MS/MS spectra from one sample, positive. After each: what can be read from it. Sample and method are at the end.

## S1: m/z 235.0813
217.0712 291 C9H13O6+ (H2O lost)
193.9297 96
171.0654 47 C8H11O4+ (CH2O2 + H2O lost)
157.0497 228 C7H9O4+ (C2H6O3 lost)
139.0391 472 C7H7O3+ (C2H8O4 lost)
129.0548 548 C6H9O3+
121.0286 143 C7H5O2+
111.0442 999 C6H7O2+
95.0492 172 C6H7O+
93.0336 235 C6H5O+
85.0285 100 C4H5O2+
83.0494 397 C5H7O+
69.0340 89 C4H5O+
67.0546 95 C5H7+
Interpretation: Composition C9H15O7+; not identified further. Likely class: Organooxygen compounds. Eluted at 1.0 min.

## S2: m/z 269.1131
269.1130 594 C12H17N2O5+ precursor
211.1080 999 C10H15N2O3+ (C2H2O2 lost)
197.0923 138 C9H13N2O3+ (C3H4O2 lost)
183.1134 93 C9H15N2O2+ (C3H2O3 lost)
142.0866 86 C7H12NO2+
140.0715 37
114.0552 95 C5H8NO2+
82.0653 36
56.0502 42 C3H6N+
Interpretation: Likely formula C12H16N2O5 ([M+H]+, ion C12H17N2O5+). Eluted at 1.2 min.

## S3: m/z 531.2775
361.1722 999 C14H25N4O7+
343.1609 433 C14H23N4O6+
272.1234 395
230.1133 169 C9H16N3O4+
191.1034 278
173.0924 437 C7H13N2O3+
171.0765 496 C7H11N2O3+
163.0392 75 C9H7O3+
159.0766 178 C6H11N2O3+
143.1182 199 C7H15N2O+
143.0818 192 C6H11N2O2+
91.8871 77
86.0602 535 C4H8NO+
74.0604 143 C3H8NO+
Interpretation: Likely formula C22H38N6O9 ([M+H]+, ion C22H39N6O9+). Eluted at 1.4 min.

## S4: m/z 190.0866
190.0864 999 C11H12NO2+ precursor
172.0759 41 C11H10NO+ (H2O lost)
166.9811 37
162.0914 46 C10H12NO+ (CO lost)
122.0602 127 C7H8NO+ (C4H4O lost)
81.0338 989 C5H5O+
Interpretation: Composition C11H12NO2+; not identified further. Eluted at 1.4 min.
Structure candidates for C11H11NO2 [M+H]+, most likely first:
4-(furan-2-ylmethylamino)phenol, Oc1ccc(NCc2ccco2)cc1 7%
2-Acetyl-1-furfurylpyrrole, CC(=O)c1cccn1Cc1ccco1 5%
not listed 88%

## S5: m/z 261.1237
261.1237 999 C14H17N2O3+ precursor
233.1290 143 C13H17N2O2+ (CO lost)
194.9412 66
155.0818 151 C7H11N2O2+ (piece *C1N=C(O)C2CCCN2C1=O)
154.0739 30
147.0443 59 C9H7O2+
136.0760 560 C8H10NO+ tyrosine immonium
113.0704 39 C5H9N2O+
107.0493 251 C7H7O+ hydroxybenzyl
98.0601 42 C5H8NO+
70.0655 585 C4H8N+ pyrrolinium (proline/pyrrolidine immonium)
69.9651 26
Interpretation: Level 2: cyclo(tyrosyl-prolyl) | C14H16N2O3 | [M+H]+ | O=C1C(Cc2ccc(O)cc2)N=C(O)C2CCCN12 Isomers are not excluded. Compound class: Organic acids and derivatives > Carboxylic acids and derivatives. Eluted at 2.8 min.

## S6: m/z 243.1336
243.1343 144 C11H19N2O4+ precursor
197.1286 644 C10H17N2O2+ (CH2O2 lost)
141.0659 82
132.1019 745 C6H14NO2+
129.0658 99 C5H9N2O2+
86.0966 999 C5H12N+
84.0446 722 C4H6NO+
Interpretation: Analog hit: Pyroglutamylvaline | CC(C)C(NC(=O)C1CCC(=O)N1)C(=O)O | [M+H]+ | delta +14.0157 | +CH2. (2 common, 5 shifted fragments) Ion C11H19N2O4+, neutral C11H18N2O4. Most simply one more CH2 (methylated form or homolog), position undetermined. The link is tentative. Eluted at 3.8 min.

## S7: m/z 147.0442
147.0443 999 C9H7O2+ precursor
128.9510 46
119.0493 926 C8H7O+ (CO lost)
91.0544 243 C7H7+ (C2O2 lost)
Interpretation: Composition C9H7O2+; not identified further. Eluted at 4.4 min.

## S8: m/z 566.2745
566.2786 52 C28H36N7O6+ precursor
381.8242 33
342.1570 40
315.0864 43 C17H15O6+
297.0760 77 C17H13O5+
283.0611 41
197.1282 36
170.0606 56 C11H8NO+
159.0919 685 C10H11N2+
156.0770 999 C6H10N3O2+
132.0810 51 C9H10N+
110.0714 767 C5H8N3+
86.0965 50 C5H12N+
70.0657 38
Interpretation: Likely formula C28H35N7O6 ([M+H]+, ion C28H36N7O6+). Likely class: Polypeptides. Eluted at 5.0 min.
Structure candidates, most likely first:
CCC(C)C(NC(=O)C1CCC(=O)N1)C(=O)NC(Cc1c[nH]c2ccccc12)C(=O)NC(Cc1cnc[nH]1)C(=O)O as [M+H]+ (in silico) 14%
CC(C)CC(NC(=O)C1CCC(=O)N1)C(=O)NC(Cc1c[nH]c2ccccc12)C(=O)NC(Cc1cnc[nH]1)C(=O)O as [M+H]+ (in silico) 4%
CCC(C)C(NC(=O)C(N)CCC(=O)O)C(=O)NC(Cc1c[nH]c2ccccc12)C(=O)NC(Cc1cnc[nH]1)C(=O)O as [M+H-H2O]+ (in silico) 3%
not listed 79%

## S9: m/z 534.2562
403.1626 47 C19H23N4O6+
325.0713 33
295.1656 221 C15H23N2O4+
283.0609 50
240.0977 116 C10H14N3O4+
163.0392 73 C9H7O3+
136.0759 999 C8H10NO+
129.0659 164 C5H9N2O2+
86.0965 89 C5H12N+
84.0446 134 C4H6NO+
Interpretation: Likely formula C25H35N5O8 ([M+H]+, ion C25H36N5O8+). Likely class: Polypeptides. Eluted at 5.1 min.
Structure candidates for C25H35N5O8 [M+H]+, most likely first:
CC(C)CC(NC(=O)C(Cc1ccc(O)cc1)NC(=O)C(CCC(N)=O)NC(=O)C1CCC(=O)N1)C(=O)O (in silico) 8%
CCC(C)C(NC(=O)C(Cc1ccc(O)cc1)NC(=O)C(CCC(N)=O)NC(=O)C1CCC(=O)N1)C(=O)O (in silico) 4%
not listed 88%

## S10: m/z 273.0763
273.0762 417 C15H13O5+ precursor
255.0641 105
245.0809 44 C14H13O4+ (CO lost)
231.0657 103 C13H11O4+ (C2H2O lost)
227.0705 125 C14H11O3+ (CH2O2 lost)
213.0553 87 C13H9O3+ (C2H4O2 lost)
203.0692 48
199.0756 50 C13H11O2+ (C2H2O3 lost)
181.0500 96 C9H9O4+ (C6H4O lost)
175.0386 37
163.0392 999 C9H7O3+
137.0232 32
135.0442 87 C8H7O2+
123.0442 201 C7H7O2+
Interpretation: Composition C15H13O5+; not identified further. Eluted at 5.4 min.

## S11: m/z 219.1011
219.1007 859 C13H15O3+ precursor
201.0897 69
183.0800 50 C13H11O+ (2 H2O lost)
173.0957 31
159.0796 32
137.0593 41 C8H9O2+ (C5H6O lost)
137.0225 55 C7H5O3+ (C6H10 lost)
123.0436 71 C7H7O2+ (C6H8O lost)
109.0649 999 C7H9O+
95.0123 35
81.0702 143 C6H9+
Interpretation: Composition C13H15O3+; not identified further. Eluted at 5.6 min.

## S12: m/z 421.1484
421.1472 38 C21H25O9+ precursor
319.0823 44 C16H15O7+
241.1073 259 C12H17O5+
163.0391 999 C9H7O3+
145.0287 47 C9H5O2+
111.0443 55 C6H7O2+
95.0492 53 C6H7O+
85.0650 60 C5H9O+
57.0705 156 C4H9+
Interpretation: Composition C21H25O9+; not identified further. Eluted at 6.5 min.

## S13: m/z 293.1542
293.1543 999 C20H21O2+ precursor
213.0905 386 C14H13O2+ (C6H8 lost)
211.0763 234 C14H11O2+ (C6H10 lost)
201.0918 122 C13H13O2+ (C7H8 lost)
199.0762 204 C13H11O2+ (C7H10 lost)
197.0606 167 C13H9O2+ (C7H12 lost)
187.0765 180 C12H11O2+
173.0602 138 C11H9O2+
171.0809 125 C12H11O+
147.0445 217 C9H7O2+
145.1017 214 C11H13+
105.0698 423 C8H9+
93.0701 218 C7H9+
81.0340 141 C5H5O+
Interpretation: Tentative composition C20H21O2+. Eluted at 6.5 min.

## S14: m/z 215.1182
215.1183 999 C13H15N2O+ precursor
137.0711 193 C7H9N2O+ (C6H6 lost)
111.0554 636 C5H7N2O+
109.0762 23
105.0700 324 C8H9+
Interpretation: Composition C13H15N2O+; not identified further. Eluted at 6.6 min.

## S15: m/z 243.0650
243.0642 200 C14H11O4+ precursor
225.0555 32
215.0707 69 C13H11O3+ (CO lost)
201.0551 102 C12H9O3+ (C2H2O lost)
197.0612 32
193.0497 293 C10H9O4+ (C4H2 lost)
175.0391 304 C10H7O3+ (C4H4O lost)
147.0443 259 C9H7O2+ (C5H4O2 lost)
119.0494 177 C8H7O+
81.0338 999 C5H5O+
Interpretation: Composition C14H11O4+; not identified further. Eluted at 6.7 min.

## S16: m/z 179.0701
179.0704 999 C10H11O3+ precursor
161.0602 20 C10H9O2+ (H2O lost)
151.0754 29 C9H11O2+ (CO lost)
137.0598 124 C8H9O2+ (C2H2O lost)
136.0519 43 C8H8O2+•
133.0648 51 C9H9O+ (CH2O2 lost)
128.9512 43
123.0804 12 C8H11O+ (C2O2 lost)
109.0649 218 C7H9O+ (C3H2O2 lost)
105.0700 59 C8H9+ (C2H2O3 lost)
91.0543 27 C7H7+ (C3H4O3 lost)
81.0701 24 C6H9+ (C4H2O3 lost)
81.0337 15 C5H5O+ (C5H6O2 lost)
73.0286 22 C3H5O2+
Interpretation: Likely formula C10H10O3 ([M+H]+, ion C10H11O3+). Eluted at 6.7 min.

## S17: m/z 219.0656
219.0660 999 C12H11O4+ precursor
201.0903 91
201.0548 298 C12H9O3+ (H2O lost)
191.0711 54 C11H11O3+ (CO lost)
177.0908 56
173.0601 118 C11H9O2+ (CH2O2 lost)
159.0805 55
151.0391 57 C8H7O3+ (C4H4O lost)
145.0648 130 C10H9O+ (C2H2O3 lost)
137.0235 143 C7H5O3+ (C5H6O lost)
123.0441 136 C7H7O2+ (C5H4O2 lost)
117.0699 60 C9H9+
109.0649 167
81.0701 155
Interpretation: Composition C12H11O4+; not identified further. Eluted at 6.7 min.

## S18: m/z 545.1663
191.0705 999 C11H11O3+
177.0549 439 C10H9O3+
163.0752 60 C10H11O2+
163.0391 246 C9H7O3+
145.0285 172 C9H5O2+
Interpretation: Composition C27H29O12+; not identified further. Likely class: Organooxygen compounds. Eluted at 7.1 min.

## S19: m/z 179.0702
179.0704 999 C10H11O3+ precursor
161.0598 329 C10H9O2+ (H2O lost)
151.0757 69 C9H11O2+ (CO lost)
137.0600 85 C8H9O2+ (C2H2O lost)
133.0649 750 C9H9O+ (CH2O2 lost)
128.9511 62
119.0493 73 C8H7O+ (C2H4O2 lost)
117.0700 52 C9H9+ (CH2O3 lost)
115.0543 39 C9H7+ (CH2O2 + H2O lost)
109.0649 66 C7H9O+ (C3H2O2 lost)
107.0856 97 C8H11+ (C2O3 lost)
105.0701 270 C8H9+ (C2H2O3 lost)
91.0545 75 C7H7+ (C3H4O3 lost)
79.0546 55 C6H7+
Interpretation: Composition C10H11O3+; not identified further. Eluted at 7.5 min.

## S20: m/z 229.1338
229.1339 999 C14H17N2O+ precursor
183.1167 28
164.9422 19
163.9402 22
127.0391 48
125.0711 522 C6H9N2O+
105.0700 300 C8H9+
97.0287 17
85.0650 70 C5H9O+
81.0339 39 C5H5O+
69.0339 80 C4H5O+
57.0704 93 C4H9+
Interpretation: Composition C14H17N2O+; not identified further. Eluted at 7.7 min.

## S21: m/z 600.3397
372.1920 191 C20H26N3O4+
344.1969 47 C19H26N3O3+
229.1548 79 C11H21N2O3+
198.2388 30
197.1284 75 C10H17N2O2+
120.0809 999 C8H10N+
116.0707 303 C5H10NO2+
86.0966 950 C5H12N+
70.0655 58 C4H8N+
Interpretation: Likely formula C31H45N5O7 ([M+H]+, ion C31H46N5O7+). Likely class: Polypeptides. Eluted at 7.7 min.
Structure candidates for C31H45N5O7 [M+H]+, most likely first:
CCC(C)C(NC(=O)C(Cc1ccccc1)NC(=O)C(CC(C)C)NC(=O)C1CCC(=O)N1)C(=O)N1CCCC1C(=O)O (in silico) 9%
CCC(C)C(NC(=O)C1CCC(=O)N1)C(=O)NC(Cc1ccccc1)C(=O)NC(C(=O)N1CCCC1C(=O)O)C(C)CC (in silico) 7%
not listed 84%

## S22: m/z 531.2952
285.1847 594 C19H25O2+
267.1747 999 C19H23O+
247.1190 270
239.1800 396 C18H23+
229.1064 160 C11H17O5+
197.1323 128 C15H17+
183.1174 134 C14H15+
127.0392 348 C6H7O3+
109.0287 190 C6H5O2+
103.0753 161 C5H11O2+
85.0649 294 C5H9O+
85.0285 288 C4H5O2+
69.0339 134 C4H5O+
57.0704 627 C4H9+
Interpretation: Composition C30H43O8+; not identified further. Likely class: Prenol lipids. Eluted at 7.8 min.
Structure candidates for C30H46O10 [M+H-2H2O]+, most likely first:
C=C1C2CCC3C4(C)CC(OC5OC(COC(=O)CC(C)C)C(O)C(O)C5O)CC(C(=O)O)C4CCC3(C2)C1O 35%
C=C1C2CCC3C4(C)CC(OC5OC(CO)C(O)C(O)C5OC(=O)CC(C)C)CC(C(=O)O)C4CCC3(C2)C1O 10%
not listed 55%

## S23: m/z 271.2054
271.2057 999 C19H27O+ precursor
253.1958 364 C19H25+ (H2O lost)
243.2116 63 C18H27+ (CO lost)
213.1633 56 C16H21+ (C3H6O lost)
197.1327 51 C15H17+ (C4H10O lost)
189.1273 52 C13H17O+ (C6H10 lost)
159.1173 65 C12H15+
147.1168 101 C11H15+
131.0858 69 C10H11+
107.0858 53 C8H11+
105.0697 82 C8H9+
95.0857 69 C7H11+
93.0700 55 C7H9+
81.0700 119 C6H9+
Interpretation: Composition C19H27O+; not identified further. Likely class: Steroids and steroid derivatives. Eluted at 8.0 min.

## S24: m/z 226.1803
226.1805 999 C13H24NO2+ precursor
208.1698 183
181.1589 116 C12H21O+ (CH3NO lost)
180.1748 655 C12H22N+ (CH2O2 lost)
173.1328 88
163.1483 313 C12H19+ (CH5NO2 lost)
161.9697 137
121.1013 141 C9H13+
107.0857 150 C8H11+
97.1013 127 C7H13+
95.0856 231 C7H11+
93.0701 105 C7H9+
83.0858 216 C6H11+
81.0702 229 C6H9+
Interpretation: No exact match. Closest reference: FA 13:1;O2 ([M+H-H2O]+ 227.1642), shifted by -0.9840 (+HN -O). (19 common, 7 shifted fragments) That gives C13H24NO2+. Treat the relationship as a lead only. Eluted at 8.0 min.

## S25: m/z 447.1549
447.1572 41 C25H23N2O6+ precursor
401.1539 69
359.1378 110
285.1232 250 C16H17N2O3+
268.0973 250 C16H14NO3+
239.1181 42 C15H15N2O+
222.0933 65
210.0919 47 C14H12NO+
196.0755 109 C13H10NO+
163.0392 677 C9H7O3+
145.0294 36
137.0605 40 C8H9O2+
130.0652 242 C9H8N+
81.0338 999 C5H5O+
Interpretation: Likely formula C25H22N2O6 ([M+H]+, ion C25H23N2O6+). Eluted at 8.2 min.
Structure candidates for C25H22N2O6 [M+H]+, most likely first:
O=C(O)C(Cc1c[nH]c2ccccc12)N(Cc1ccco1)C(=O)C=Cc1ccc(O)c(O)c1 (in silico) 22%
not listed 78%

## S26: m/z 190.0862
190.0862 141 C11H12NO2+ precursor
148.0760 48 C9H10NO+ (C2H2O lost)
122.0602 585 C7H8NO+ (C4H4O lost)
81.0338 999 C5H5O+
Interpretation: Composition C11H12NO2+; not identified further. Eluted at 8.4 min.
Structure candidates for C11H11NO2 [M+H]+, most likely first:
4-(furan-2-ylmethylamino)phenol, Oc1ccc(NCc2ccco2)cc1 7%
2-Acetyl-1-furfurylpyrrole, CC(=O)c1cccn1Cc1ccco1 5%
not listed 88%

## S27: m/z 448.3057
430.2977 132
412.2854 999 C26H38NO3+ (2 H2O lost)
337.2530 829 C24H33O+
319.2420 439 C24H31+
227.1788 170 C17H23+
227.1434 277 C16H19O+
213.1642 153 C16H21+
209.1326 399 C16H17+
199.1485 186 C15H19+
159.1170 157 C12H15+
158.0814 257 C7H12NO3+
145.1012 127 C11H13+
76.0396 362 C2H6NO2+
72.0811 116 C4H10N+
Interpretation: Composition C26H42NO5+; not identified further. Likely class: Steroids and steroid derivatives. Eluted at 8.5 min.

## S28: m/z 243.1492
243.1494 999 C15H19N2O+ precursor
201.0907 14
201.0550 23
173.1075 23 C11H13N2+ (C4H6O lost)
170.9188 16
149.0499 14
139.0867 297 C7H11N2O+
130.8426 15
105.0700 358 C8H9+
81.0336 22 C5H5O+
69.0450 71 C3H5N2+
Interpretation: Composition C15H19N2O+; not identified further. Eluted at 8.8 min.

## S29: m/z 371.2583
371.2589 999 C24H35O3+ precursor
353.2483 240 C24H33O2+ (H2O lost)
335.2372 128 C24H31O+ (2 H2O lost)
326.2130 69
283.2055 51 C20H27O+ (C4H8O2 lost)
241.1580 39 C17H21O+
227.1441 43 C16H19O+
211.1482 62 C16H19+
197.1331 55 C15H17+
159.1167 67 C12H15+
145.1011 47 C11H13+
131.0856 46 C10H11+
123.0808 40 C8H11O+
107.0856 41 C8H11+
Interpretation: Composition C24H35O3+; not identified further. Eluted at 9.3 min.

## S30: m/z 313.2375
277.2166 930 C18H29O2+ (2 H2O lost)
173.1326 698
149.1328 483 C11H17+
147.1170 403 C11H15+
135.1169 578 C10H15+
121.1012 869 C9H13+
107.0857 752 C8H11+
95.0856 999 C7H11+
93.0700 792 C7H9+
81.0702 877 C6H9+
79.0544 381 C6H7+
71.0495 539
69.0703 404 C5H9+
67.0547 606 C5H7+
Interpretation: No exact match. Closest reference: FA 18:2;O3 ([M+H-H2O]+ 311.2217), shifted by +2.0157 (+H2). (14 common, 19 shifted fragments) Ion formula C18H33O4+. Most simply two more hydrogens (a reduced form), position undetermined. The scaffold is a hypothesis. Eluted at 9.8 min.

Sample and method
Sample origin: Paenibacillus polymyxa
MS platform: Q Exactive
Time: 4 days
Treatment: inoculated with Paenibacillus
Material: spent coffee grounds
Method: C18 positive mode Q Exactive
Extract: methanol-water 1:1
Project: Paenibacillus in spent coffee grounds
